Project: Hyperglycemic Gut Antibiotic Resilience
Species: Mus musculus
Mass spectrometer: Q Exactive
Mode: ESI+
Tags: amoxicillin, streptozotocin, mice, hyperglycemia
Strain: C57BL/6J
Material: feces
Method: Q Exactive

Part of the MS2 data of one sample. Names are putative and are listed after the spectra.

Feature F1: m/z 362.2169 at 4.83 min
m/z 69.0700 rel 23 id C5H9+
m/z 73.0284 rel 61 id C3H5O2+
m/z 79.0542 rel 39 id C6H7+
m/z 81.0699 rel 35 id C6H9+
m/z 83.0491 rel 22 id C5H7O+
m/z 93.0697 rel 41 id C7H9+
m/z 95.0854 rel 16 id C7H11+
m/z 107.0854 rel 20 id C8H11+
m/z 119.0854 rel 15 id C9H11+
m/z 125.0595 rel 18 id C7H9O2+
m/z 133.1010 rel 14 id C10H13+
m/z 135.0801 rel 14 id C9H11O+
m/z 135.1167 rel 86 id C10H15+
m/z 139.0753 rel 14 id C8H11O2+
m/z 177.1276 rel 27 id C12H17O+ loss of C5H15NO6
m/z 195.1377 rel 100 id C12H19O2+ loss of C5H13NO5
m/z 291.1943 rel 23
m/z 309.2048 rel 14
Feature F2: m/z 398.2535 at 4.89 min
m/z 60.0809 rel 14 id C3H10N+
m/z 67.0543 rel 9 id C5H7+
m/z 69.0699 rel 6 id C5H9+
m/z 79.0541 rel 11 id C6H7+
m/z 81.0698 rel 9 id C6H9+
m/z 84.0806 rel 6 id C5H10N+
m/z 85.0283 rel 87 id C4H5O2+
m/z 91.0543 rel 7 id C7H7+
m/z 93.0698 rel 12 id C7H9+
m/z 105.0699 rel 8 id C8H9+
m/z 117.0699 rel 7 id C9H9+
m/z 121.0647 rel 13 id C8H9O+
m/z 131.0854 rel 6 id C10H11+
m/z 135.0802 rel 15 id C9H11O+
m/z 219.1377 rel 11 id C14H19O2+ loss of C7H17NO4
m/z 234.1472 rel 7
m/z 235.1525 rel 10 id C11H23O5+ loss of C10H13NO
m/z 398.2531 rel 100 id C21H36NO6+ precursor
Feature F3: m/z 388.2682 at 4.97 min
m/z 55.0544 rel 6 id C4H7+
m/z 57.0338 rel 4 id C3H5O+
m/z 60.0809 rel 17 id C3H10N+
m/z 67.0543 rel 5 id C5H7+
m/z 81.0699 rel 9 id C6H9+
m/z 83.0854 rel 6 id C6H11+
m/z 85.0283 rel 100 id C4H5O2+
m/z 86.0964 rel 6 id C5H12N+
m/z 93.0698 rel 9 id C7H9+
m/z 95.0853 rel 7 id C7H11+
m/z 130.0645 rel 4
m/z 163.1480 rel 7 id C12H19+
m/z 181.1578 rel 5 id C12H21O+
m/z 184.0759 rel 5 id C12H10NO+
m/z 229.0957 rel 4
m/z 245.1740 rel 10 id C13H25O4+ loss of C7H13NO2
m/z 283.1891 rel 5 id C16H27O4+ loss of C4H11NO2
m/z 388.2685 rel 72 id C20H38NO6+ precursor
Feature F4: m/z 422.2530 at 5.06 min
m/z 60.0810 rel 22 id C3H10N+
m/z 79.0541 rel 19 id C6H7+
m/z 81.0698 rel 8 id C6H9+
m/z 85.0284 rel 80 id C4H5O2+
m/z 91.0541 rel 17 id C7H7+
m/z 93.0699 rel 14 id C7H9+
m/z 105.0697 rel 36 id C8H9+
m/z 107.0494 rel 9 id C7H7O+
m/z 107.0851 rel 11 id C8H11+
m/z 109.0651 rel 10 id C7H9O+
m/z 117.0696 rel 8 id C9H9+
m/z 119.0855 rel 13 id C9H11+
m/z 129.0701 rel 7 id C10H9+
m/z 131.0858 rel 9 id C10H11+
m/z 145.1013 rel 8 id C11H13+
m/z 170.1174 rel 13 id C9H16NO2+
m/z 404.2422 rel 23 id C23H34NO5+ loss of H2O
m/z 422.2524 rel 100 id C23H36NO6+ precursor
Feature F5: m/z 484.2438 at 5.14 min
m/z 67.0543 rel 5 id C5H7+
m/z 84.0809 rel 4 id C5H10N+
m/z 93.0698 rel 5 id C7H9+
m/z 105.0699 rel 5 id C8H9+
m/z 110.0600 rel 11 id C6H8NO+
m/z 124.0755 rel 4 id C7H10NO+
m/z 152.0709 rel 19 id C8H10NO2+
m/z 166.0859 rel 16 id C9H12NO2+
m/z 180.1018 rel 21 id C10H14NO2+
m/z 194.0809 rel 6 id C10H12NO3+
m/z 197.1081 rel 5 id C13H13N2+
m/z 198.1152 rel 5
m/z 271.1440 rel 16 id C16H19N2O2+
m/z 299.1405 rel 5 id C17H19N2O3+ loss of C9H15NO3
m/z 303.1702 rel 9 id C17H23N2O3+ loss of C9H11NO3
m/z 331.1647 rel 28 id C18H23N2O4+ loss of C8H11NO2
m/z 359.1591 rel 100 id C19H23N2O5+ loss of C7H11NO
m/z 484.2438 rel 8 id C26H34N3O6+ precursor

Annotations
F1 (362.2169): Ion C17H32NO7+, likely [M+NH4]+ of C17H28O7; structure open.
Candidates for C17H28O7 [M+NH4]+, with the chance of each: CCC=CCC1C(CC(=O)O)CCC1OC1OCC(O)C(O)C1O (in silico): 0.12; not listed: 0.88
F2 (398.2535): Level 3: CAR 14:3;O2 | C21H35NO6 | [M+H]+.
F3 (388.2682): CAR 13:1;O2, C20H37NO6, [M+H]+; acylcarnitine by its class-specific fragments.
F4 (422.2530): Ion formula C23H36NO6+; adduct and structure open.
F5 (484.2438): Ion C26H34N3O6+, likely [M+H]+ of C26H33N3O6; structure open. Class: Tetrapyrroles and derivatives.
